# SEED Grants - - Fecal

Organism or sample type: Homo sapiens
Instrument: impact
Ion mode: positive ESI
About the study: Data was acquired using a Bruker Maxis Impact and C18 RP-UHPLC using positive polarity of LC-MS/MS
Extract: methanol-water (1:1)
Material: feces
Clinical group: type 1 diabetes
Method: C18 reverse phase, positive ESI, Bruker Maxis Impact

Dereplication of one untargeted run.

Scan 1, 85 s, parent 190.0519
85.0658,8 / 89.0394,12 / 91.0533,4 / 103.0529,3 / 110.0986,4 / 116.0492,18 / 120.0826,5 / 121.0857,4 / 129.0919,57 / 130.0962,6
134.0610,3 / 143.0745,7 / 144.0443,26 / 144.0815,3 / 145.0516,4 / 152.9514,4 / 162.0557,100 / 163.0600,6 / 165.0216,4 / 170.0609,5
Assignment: Ion C10H8NO3+, likely [M+H]+ of C10H7NO3; structure open. Confidence 0.93.
Assigned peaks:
- 89.0394 = C7H5+
- 91.0533 = C7H7+
- 116.0492 = C8H6N+
- 144.0443 = C9H6NO+
- 162.0557 = C9H8NO2+
Candidates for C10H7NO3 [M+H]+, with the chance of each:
- 0.13 Kynurenic acid, O=C(O)c1cc(=O)c2ccccc2[nH]1
- 0.09 8-hydroxy-2-quinolinecarboxylic acid, O=C(O)c1ccc2cccc(O)c2n1
- 0.78 not listed

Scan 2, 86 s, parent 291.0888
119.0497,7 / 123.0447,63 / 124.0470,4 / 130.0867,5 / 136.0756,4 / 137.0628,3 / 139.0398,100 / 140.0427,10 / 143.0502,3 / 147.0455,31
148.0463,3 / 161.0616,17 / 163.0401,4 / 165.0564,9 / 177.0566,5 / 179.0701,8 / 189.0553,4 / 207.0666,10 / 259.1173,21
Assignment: C15H14O6, seen as [M+H]+. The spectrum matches epicatechin, Oc1cc(O)c2c(c1)OC(c1ccc(O)c(O)c1)C(O)C2 (MSI level 2). Alternative with the same formula: 3`,4,4`,5,7-Pentahydroxyflavan (Oc1cc(O)c2c(c1)OC(c1ccc(O)c(O)c1)CC2O). Compound class: Phenylpropanoids and polyketides > Flavonoids.
Assigned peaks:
- 119.0497 = C8H7O+
- 123.0447 = C7H7O2+
- 139.0398 = C7H7O3+
- 143.0502 = C10H7O+
- 147.0455 = C9H7O2+
- 161.0616 = C10H9O2+
- 163.0401 = C9H7O3+
- 165.0564 = C9H9O3+
- 177.0566 = C10H9O3+
- 179.0701 = C10H11O3+
- 189.0553 = C11H9O3+
- 207.0666 = C11H11O4+

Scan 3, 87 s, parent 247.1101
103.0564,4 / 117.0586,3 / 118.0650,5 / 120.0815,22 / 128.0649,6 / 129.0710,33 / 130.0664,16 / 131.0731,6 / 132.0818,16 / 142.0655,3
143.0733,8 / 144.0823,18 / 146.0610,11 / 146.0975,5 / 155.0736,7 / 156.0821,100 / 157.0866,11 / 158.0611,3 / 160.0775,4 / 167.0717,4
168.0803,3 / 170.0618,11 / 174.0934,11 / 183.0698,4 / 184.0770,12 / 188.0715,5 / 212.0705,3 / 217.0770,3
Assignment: Ion C13H15N2O3+, likely [M+H]+ of C13H14N2O3; structure open. Confidence 0.97.
Assigned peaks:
- 103.0564 = C8H7+
- 118.0650 = C8H8N+
- 120.0815 = C8H10N+
- 129.0710 = C10H9+
- 130.0664 = C9H8N+
- 132.0818 = C9H10N+
- 144.0823 = C10H10N+
- 146.0610 = C9H8NO+
- 146.0975 = C10H12N+
- 156.0821 = C11H10N+
- 160.0775 = C10H10NO+
- 170.0618 = C11H8NO+
- 174.0934 = C11H12NO+
- 184.0770 = C12H10NO+
- 188.0715 = C11H10NO2+
Candidates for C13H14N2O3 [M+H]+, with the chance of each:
- 0.38 O=C(O)C1Cc2c([nH]c3ccccc23)C(CO)N1
- 0.04 3-(2-acetyl-1H-indol-3-yl)-2-aminopropanoic acid, CC(=O)c1[nH]c2ccccc2c1CC(N)C(=O)O
- 0.03 3-(3-acetylindol-3-yl)-2-aminopropanoic acid, CC(=O)C1(CC(N)C(=O)O)C=Nc2ccccc21
- 0.55 not listed

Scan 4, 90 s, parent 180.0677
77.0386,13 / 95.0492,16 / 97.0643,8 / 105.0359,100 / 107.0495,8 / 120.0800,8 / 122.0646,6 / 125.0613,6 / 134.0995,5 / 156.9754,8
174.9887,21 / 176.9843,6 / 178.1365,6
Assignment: Ion formula C9H10NO3+; adduct and structure open. Likely class: Benzene and substituted derivatives. Confidence 1.00.
Assigned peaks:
- 77.0386 = C6H5+
- 95.0492 = C6H7O+
- 97.0643 = C6H9O+
- 105.0359 = C7H5O+
- 107.0495 = C7H7O+
- 125.0613 = C7H9O2+

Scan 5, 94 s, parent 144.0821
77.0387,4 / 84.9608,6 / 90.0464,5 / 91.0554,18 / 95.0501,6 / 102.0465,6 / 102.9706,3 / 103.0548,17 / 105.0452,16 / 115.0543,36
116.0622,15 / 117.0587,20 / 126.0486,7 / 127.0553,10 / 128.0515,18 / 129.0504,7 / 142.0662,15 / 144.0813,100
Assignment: Ion formula C10H10N+; adduct and structure open. Likely class: Indoles and derivatives. Confidence 1.00.
Assigned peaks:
- 77.0387 = C6H5+
- 91.0554 = C7H7+
- 103.0548 = C8H7+
- 115.0543 = C9H7+
- 127.0553 = C10H7+
- 128.0515 = C9H6N+
- 144.0813 = C10H10N+ (precursor)

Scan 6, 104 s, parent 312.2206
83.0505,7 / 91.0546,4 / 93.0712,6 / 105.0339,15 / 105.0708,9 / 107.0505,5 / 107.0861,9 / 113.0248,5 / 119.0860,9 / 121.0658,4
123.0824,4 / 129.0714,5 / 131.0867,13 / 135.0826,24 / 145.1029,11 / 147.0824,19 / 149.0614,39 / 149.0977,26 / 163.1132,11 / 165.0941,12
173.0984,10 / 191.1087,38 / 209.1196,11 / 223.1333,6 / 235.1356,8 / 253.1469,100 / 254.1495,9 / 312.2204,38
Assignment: Ion C17H30NO4+, likely [M]+ of C17H30NO4; structure open. Confidence 0.92.
Assigned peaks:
- 83.0505 = C5H7O+
- 91.0546 = C7H7+
- 93.0712 = C7H9+
- 105.0339 = C7H5O+
- 105.0708 = C8H9+
- 107.0505 = C7H7O+
- 107.0861 = C8H11+
- 113.0248 = C5H5O3+
- 119.0860 = C9H11+
- 123.0824 = C8H11O+
- 129.0714 = C10H9+
- 131.0867 = C10H11+
- 135.0826 = C9H11O+
- 145.1029 = C11H13+
- 147.0824 = C10H11O+
- 149.0614 = C9H9O2+
- 149.0977 = C10H13O+
- 163.1132 = C11H15O+
- 165.0941 = C10H13O2+
- 209.1196 = C12H17O3+
- 223.1333 = C13H19O3+
- 235.1356 = C14H19O3+
- 253.1469 = C14H21O4+
- 312.2204 = C17H30NO4+ (precursor)
Candidates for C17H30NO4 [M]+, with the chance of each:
- 0.11 C[N+](C)(C)CCOC(=O)CC1CCC(=O)C1CC=CCCO (in silico)
- 0.89 not listed

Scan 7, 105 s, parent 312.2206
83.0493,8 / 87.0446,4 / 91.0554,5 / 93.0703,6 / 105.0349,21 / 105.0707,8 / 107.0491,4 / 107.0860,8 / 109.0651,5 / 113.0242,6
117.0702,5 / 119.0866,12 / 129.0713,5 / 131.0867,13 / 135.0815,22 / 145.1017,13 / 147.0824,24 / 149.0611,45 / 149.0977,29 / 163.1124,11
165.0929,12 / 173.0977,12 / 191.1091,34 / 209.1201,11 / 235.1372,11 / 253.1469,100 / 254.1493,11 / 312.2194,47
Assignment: Ion C17H30NO4+, likely [M]+ of C17H30NO4; structure open. Confidence 0.92.
Assigned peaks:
- 83.0493 = C5H7O+
- 87.0446 = C4H7O2+
- 91.0554 = C7H7+
- 93.0703 = C7H9+
- 105.0349 = C7H5O+
- 105.0707 = C8H9+
- 107.0491 = C7H7O+
- 107.0860 = C8H11+
- 109.0651 = C7H9O+
- 113.0242 = C5H5O3+
- 117.0702 = C9H9+
- 119.0866 = C9H11+
- 129.0713 = C10H9+
- 131.0867 = C10H11+
- 135.0815 = C9H11O+
- 145.1017 = C11H13+
- 147.0824 = C10H11O+
- 149.0611 = C9H9O2+
- 149.0977 = C10H13O+
- 163.1124 = C11H15O+
- 165.0929 = C10H13O2+
- 209.1201 = C12H17O3+
- 235.1372 = C14H19O3+
- 253.1469 = C14H21O4+
- 312.2194 = C17H30NO4+ (precursor)
Candidates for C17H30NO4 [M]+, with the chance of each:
- 0.11 C[N+](C)(C)CCOC(=O)CC1CCC(=O)C1CC=CCCO (in silico)
- 0.89 not listed

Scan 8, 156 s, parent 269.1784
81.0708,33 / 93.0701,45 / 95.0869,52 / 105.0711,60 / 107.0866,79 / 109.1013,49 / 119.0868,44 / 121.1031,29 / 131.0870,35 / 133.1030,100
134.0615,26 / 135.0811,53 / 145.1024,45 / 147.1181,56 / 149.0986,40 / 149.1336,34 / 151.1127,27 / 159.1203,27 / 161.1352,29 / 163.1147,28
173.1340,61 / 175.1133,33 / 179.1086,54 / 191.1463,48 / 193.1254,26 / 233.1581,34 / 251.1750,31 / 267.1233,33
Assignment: Ion formula C15H25O4+; adduct and structure open. Likely class: Prenol lipids. Confidence 1.00.
Assigned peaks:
- 81.0708 = C6H9+
- 93.0701 = C7H9+
- 95.0869 = C7H11+
- 105.0711 = C8H9+
- 107.0866 = C8H11+
- 109.1013 = C8H13+
- 119.0868 = C9H11+
- 121.1031 = C9H13+
- 131.0870 = C10H11+
- 133.1030 = C10H13+
- 135.0811 = C9H11O+
- 145.1024 = C11H13+
- 147.1181 = C11H15+
- 149.0986 = C10H13O+
- 149.1336 = C11H17+
- 151.1127 = C10H15O+
- 161.1352 = C12H17+
- 163.1147 = C11H15O+
- 173.1340 = C13H17+
- 175.1133 = C12H15O+
- 179.1086 = C11H15O2+
- 191.1463 = C13H19O+
- 193.1254 = C12H17O2+
- 233.1581 = C15H21O2+
Candidates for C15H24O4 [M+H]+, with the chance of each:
- 0.06 Deoxydihydro-artemisinin, CC1CCC2C(C)C(O)OC3OC4(C)CCC1C32O4
- 0.04 CC1CCC2C(C)COC3OC4(C)CCC1C32OO4
- 0.90 not listed

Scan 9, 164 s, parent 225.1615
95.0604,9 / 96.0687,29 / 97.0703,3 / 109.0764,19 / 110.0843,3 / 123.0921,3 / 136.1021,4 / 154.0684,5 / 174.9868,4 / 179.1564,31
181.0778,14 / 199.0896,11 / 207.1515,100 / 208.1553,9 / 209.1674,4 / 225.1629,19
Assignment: Ion C12H21N2O2+, likely [M+H]+ of C12H20N2O2; structure open. Likely class: Fatty Acyls. Confidence 0.97.
Assigned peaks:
- 95.0604 = C5H7N2+
- 109.0764 = C6H9N2+
- 179.1564 = C11H19N2+
- 207.1515 = C12H19N2O+
- 225.1629 = C12H21N2O2+ (precursor)
Candidates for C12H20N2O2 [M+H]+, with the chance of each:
- 0.50 8-(1-methylimidazol-2-yl)octanoic acid, Cn1ccnc1CCCCCCCC(=O)O
- 0.50 not listed

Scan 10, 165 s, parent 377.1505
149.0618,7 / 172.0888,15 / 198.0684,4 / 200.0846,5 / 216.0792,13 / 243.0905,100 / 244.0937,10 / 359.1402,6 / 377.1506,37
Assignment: Riboflavin, Cc1cc2nc3c(=O)[nH]c(=O)nc-3n(CC(O)C(O)C(O)CO)c2cc1C; C17H20N4O6, [M+H]+. No standard was run. Likely class: Pteridines and derivatives. Confidence 0.94.
Assigned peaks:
- 149.0618 = C9H9O2+
- 172.0888 = C10H10N3+
- 200.0846 = C11H10N3O+
- 216.0792 = C11H10N3O2+
- 359.1402 = C17H19N4O5+
- 377.1506 = C17H21N4O6+ (precursor)
Candidates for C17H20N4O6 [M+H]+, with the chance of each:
- 0.94 Riboflavin, Cc1cc2nc3c(=O)[nH]c(=O)nc-3n(CC(O)C(O)C(O)CO)c2cc1C
- 0.06 not listed

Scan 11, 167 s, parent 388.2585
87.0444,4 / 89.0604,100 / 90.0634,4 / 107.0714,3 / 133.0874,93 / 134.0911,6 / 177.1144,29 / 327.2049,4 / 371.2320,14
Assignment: Octaethylene glycol, OCCOCCOCCOCCOCCOCCOCCOCCO; C16H34O9, [M+NH4]+. No standard was run. Likely class: Organooxygen compounds. Confidence 0.93.
Assigned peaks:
- 89.0604 = C4H9O2+
- 133.0874 = C6H13O3+
- 177.1144 = C8H17O4+
- 327.2049 = C14H31O8+
- 371.2320 = C16H35O9+
Candidates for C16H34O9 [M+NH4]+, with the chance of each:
- 0.93 Octaethylene glycol, OCCOCCOCCOCCOCCOCCOCCOCCO
- 0.07 not listed

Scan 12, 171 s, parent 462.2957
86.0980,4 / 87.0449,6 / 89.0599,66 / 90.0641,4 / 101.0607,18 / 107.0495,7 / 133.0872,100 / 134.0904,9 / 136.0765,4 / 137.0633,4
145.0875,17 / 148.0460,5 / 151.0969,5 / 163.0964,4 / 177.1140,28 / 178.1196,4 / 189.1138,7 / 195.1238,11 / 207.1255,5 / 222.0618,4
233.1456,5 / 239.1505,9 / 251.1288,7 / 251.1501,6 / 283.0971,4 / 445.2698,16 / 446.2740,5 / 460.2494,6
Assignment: Ion C19H44NO11+, likely [M+NH4]+ of C19H40O11; structure open. Confidence 0.92.
Assigned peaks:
- 87.0449 = C4H7O2+
- 89.0599 = C4H9O2+
- 101.0607 = C5H9O2+
- 107.0495 = C7H7O+
- 133.0872 = C6H13O3+
- 145.0875 = C7H13O3+
- 151.0969 = C6H15O4+
- 177.1140 = C8H17O4+
- 189.1138 = C9H17O4+
- 195.1238 = C8H19O5+
- 207.1255 = C9H19O5+
- 239.1505 = C10H23O6+
- 251.1288 = C14H19O4+
- 251.1501 = C11H23O6+
- 445.2698 = C19H41O11+
Candidates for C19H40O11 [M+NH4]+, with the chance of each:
- 0.08 OCCOCCOCCOCCOCCOCCOCCOCCOCC(O)CO (in silico)
- 0.03 OCCOCCOCCOCCOCCOCCOCCOCCOCCOCO
- 0.89 not listed

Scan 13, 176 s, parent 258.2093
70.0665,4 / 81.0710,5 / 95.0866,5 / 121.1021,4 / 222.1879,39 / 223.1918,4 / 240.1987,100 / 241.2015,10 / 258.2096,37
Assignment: Ion C14H28NO3+, likely [M+H]+ of C14H27NO3; structure open. Confidence 0.93.
Assigned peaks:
- 70.0665 = C4H8N+
- 81.0710 = C6H9+
- 95.0866 = C7H11+
- 222.1879 = C14H24NO+
- 240.1987 = C14H26NO2+
- 258.2096 = C14H28NO3+ (precursor)
Candidates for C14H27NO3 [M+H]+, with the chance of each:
- 0.21 CC1NC(CCCCCCCC(=O)O)CCC1O
- 0.79 not listed

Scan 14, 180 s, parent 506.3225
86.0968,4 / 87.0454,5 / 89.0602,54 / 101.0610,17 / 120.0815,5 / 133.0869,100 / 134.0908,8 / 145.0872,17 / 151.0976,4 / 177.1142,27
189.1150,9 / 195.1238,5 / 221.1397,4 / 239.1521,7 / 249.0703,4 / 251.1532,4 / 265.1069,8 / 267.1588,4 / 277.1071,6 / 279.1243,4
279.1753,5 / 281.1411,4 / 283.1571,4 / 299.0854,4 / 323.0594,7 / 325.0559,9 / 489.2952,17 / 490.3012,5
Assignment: Ion C21H48NO12+, likely [M+NH4]+ of C21H44O12; structure open. Confidence 0.95.
Assigned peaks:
- 87.0454 = C4H7O2+
- 89.0602 = C4H9O2+
- 101.0610 = C5H9O2+
- 133.0869 = C6H13O3+
- 145.0872 = C7H13O3+
- 177.1142 = C8H17O4+
- 189.1150 = C9H17O4+
- 195.1238 = C8H19O5+
- 221.1397 = C10H21O5+
- 239.1521 = C10H23O6+
- 265.1069 = C14H17O5+
- 277.1071 = C15H17O5+
- 489.2952 = C21H45O12+
Candidates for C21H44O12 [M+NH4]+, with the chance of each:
- 0.06 OCCOCCOCCOCCOCCOCC(O)COCCOCCOCCOCCO (in silico)
- 0.06 OCCOCCOCCOCCOCCOCCOCC(O)COCCOCCOCCO (in silico)
- 0.88 not listed

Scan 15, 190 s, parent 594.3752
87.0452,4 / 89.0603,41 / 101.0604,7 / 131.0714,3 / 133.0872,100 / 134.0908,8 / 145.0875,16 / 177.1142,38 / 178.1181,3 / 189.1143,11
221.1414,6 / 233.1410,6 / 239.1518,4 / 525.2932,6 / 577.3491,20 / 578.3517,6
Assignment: Ion C25H56NO14+, likely [M+NH4]+ of C25H52O14; structure open. Confidence 0.97.
Assigned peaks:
- 89.0603 = C4H9O2+
- 101.0604 = C5H9O2+
- 133.0872 = C6H13O3+
- 145.0875 = C7H13O3+
- 177.1142 = C8H17O4+
- 189.1143 = C9H17O4+
- 221.1414 = C10H21O5+
- 233.1410 = C11H21O5+
- 239.1518 = C10H23O6+
- 577.3491 = C25H53O14+
Candidates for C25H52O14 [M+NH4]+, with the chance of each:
- 0.13 OCCOCCOCCOCCOCCOCCOCC(O)COCCOCCOCCOCCOCCO (in silico)
- 0.07 COC(O)COCCOCCOCCOCCOCCOCCOCCOCCOCCOCCOCCO
- 0.80 not listed

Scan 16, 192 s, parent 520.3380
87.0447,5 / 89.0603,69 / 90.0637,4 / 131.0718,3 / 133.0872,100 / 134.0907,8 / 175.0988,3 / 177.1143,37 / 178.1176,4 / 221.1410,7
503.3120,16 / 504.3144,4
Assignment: [M+NH4]+, C22H46O12, OCCOCCOCCOCCOCCOCCOCCOCCOCCOCCOCCO, undecaethylene glycol [level 2] Regioisomers cannot be ruled out by MS2. (Organic oxygen compounds / Organooxygen compounds).
Assigned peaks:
- 87.0447 = C4H7O2+
- 89.0603 = C4H9O2+
- 131.0718 = C6H11O3+
- 133.0872 = C6H13O3+
- 175.0988 = C8H15O4+
- 177.1143 = C8H17O4+
- 221.1410 = C10H21O5+
- 503.3120 = C22H47O12+

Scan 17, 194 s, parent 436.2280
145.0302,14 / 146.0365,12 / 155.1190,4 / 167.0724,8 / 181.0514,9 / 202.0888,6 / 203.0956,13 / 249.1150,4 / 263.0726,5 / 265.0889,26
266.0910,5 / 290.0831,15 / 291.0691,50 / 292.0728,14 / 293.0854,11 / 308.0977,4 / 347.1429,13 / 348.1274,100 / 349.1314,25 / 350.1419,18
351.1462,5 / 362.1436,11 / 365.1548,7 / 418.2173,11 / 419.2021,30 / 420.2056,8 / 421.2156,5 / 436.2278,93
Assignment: Ion C25H30N3O4+, likely [M+H]+ of C25H29N3O4; structure open. Confidence 0.97.
Assigned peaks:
- 145.0302 = C9H5O2+
- 146.0365 = C7H4N3O+
- 155.1190 = C8H15N2O+
- 167.0724 = C9H11O3+
- 181.0514 = C9H9O4+
- 202.0888 = C12H12NO2+
- 249.1150 = C14H17O4+
- 263.0726 = C17H11O3+
- 265.0889 = C17H13O3+
- 290.0831 = C18H12NO3+
- 291.0691 = C18H11O4+
- 293.0854 = C18H13O4+
- 347.1429 = C21H19N2O3+
- 348.1274 = C21H18NO4+
- 350.1419 = C21H20NO4+
- 362.1436 = C22H20NO4+
- 365.1548 = C21H21N2O4+
- 418.2173 = C25H28N3O3+
- 419.2021 = C25H27N2O4+
- 436.2278 = C25H30N3O4+ (precursor)
Candidates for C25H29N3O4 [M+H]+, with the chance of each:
- 0.28 Cadabicine, O=C1C=Cc2ccc(O)c(c2)Oc2ccc(cc2)C=CC(=O)NCCCNCCCCN1
- 0.08 O=C1C=Cc2ccc(cc2)Oc2cc(ccc2O)C=CC(=O)NCCCNCCCCN1 (in silico)
- 0.64 not listed

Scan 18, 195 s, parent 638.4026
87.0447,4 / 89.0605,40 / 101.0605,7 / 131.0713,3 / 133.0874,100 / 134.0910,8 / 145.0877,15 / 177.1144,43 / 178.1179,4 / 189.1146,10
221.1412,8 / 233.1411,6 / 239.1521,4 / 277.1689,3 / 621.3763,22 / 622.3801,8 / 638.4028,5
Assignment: Ion C27H60NO15+, likely [M+NH4]+ of C27H56O15; structure open. Likely class: Glycerolipids. Confidence 0.92.
Assigned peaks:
- 89.0605 = C4H9O2+
- 101.0605 = C5H9O2+
- 133.0874 = C6H13O3+
- 145.0877 = C7H13O3+
- 177.1144 = C8H17O4+
- 189.1146 = C9H17O4+
- 221.1412 = C10H21O5+
- 233.1411 = C11H21O5+
- 621.3763 = C27H57O15+
- 638.4028 = C27H60NO15+ (precursor)
Candidates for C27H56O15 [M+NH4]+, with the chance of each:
- 0.11 OCCOCCOCCOCCOCCOCCOCCOCCOCCOCCOCCOCOCCOCCO
- 0.10 OCCOCCOCCOCCOCCOCCOCC(O)COCCOCCOCCOCCOCCOCCO (in silico)
- 0.79 not listed

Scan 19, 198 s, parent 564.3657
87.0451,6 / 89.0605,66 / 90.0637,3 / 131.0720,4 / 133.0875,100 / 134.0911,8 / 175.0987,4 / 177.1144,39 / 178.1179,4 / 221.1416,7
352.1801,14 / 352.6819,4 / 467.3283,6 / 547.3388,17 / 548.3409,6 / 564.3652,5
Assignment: dodecaethylene glycol, OCCOCCOCCOCCOCCOCCOCCOCCOCCOCCOCCOCCO; C24H50O13, [M+NH4]+. No standard was run. Likely class: Organooxygen compounds. Confidence 0.95.
Assigned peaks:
- 87.0451 = C4H7O2+
- 89.0605 = C4H9O2+
- 133.0875 = C6H13O3+
- 177.1144 = C8H17O4+
- 221.1416 = C10H21O5+
- 467.3283 = C23H47O9+
- 547.3388 = C24H51O13+
- 564.3652 = C24H54NO13+ (precursor)
Candidates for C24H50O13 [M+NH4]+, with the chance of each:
- 0.95 dodecaethylene glycol, OCCOCCOCCOCCOCCOCCOCCOCCOCCOCCOCCOCCO
- 0.05 not listed

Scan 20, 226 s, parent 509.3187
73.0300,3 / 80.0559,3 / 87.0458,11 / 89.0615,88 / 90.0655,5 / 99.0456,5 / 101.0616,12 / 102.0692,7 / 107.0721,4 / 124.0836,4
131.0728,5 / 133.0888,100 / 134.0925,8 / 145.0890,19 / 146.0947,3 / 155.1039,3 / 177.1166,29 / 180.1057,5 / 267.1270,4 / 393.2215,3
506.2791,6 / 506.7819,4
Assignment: Level 4: C21H49O13+.
Assigned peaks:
- 267.1270 = C14H19O5+

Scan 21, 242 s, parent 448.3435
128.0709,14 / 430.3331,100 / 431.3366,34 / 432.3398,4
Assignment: Ion formula C27H46NO4+; adduct and structure open. Likely class: Steroids and steroid derivatives. Confidence 1.00.
Assigned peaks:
- 128.0709 = C6H10NO2+
- 430.3331 = C27H44NO3+

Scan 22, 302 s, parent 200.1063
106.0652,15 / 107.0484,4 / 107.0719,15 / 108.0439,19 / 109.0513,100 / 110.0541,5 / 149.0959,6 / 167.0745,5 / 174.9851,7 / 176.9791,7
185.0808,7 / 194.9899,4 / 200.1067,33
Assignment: Ion C13H14NO+, likely [M+H]+ of C13H13NO; structure open. Likely class: Benzene and substituted derivatives. Confidence 0.98.
Assigned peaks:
- 106.0652 = C7H8N+
- 108.0439 = C6H6NO+
- 200.1067 = C13H14NO+ (precursor)
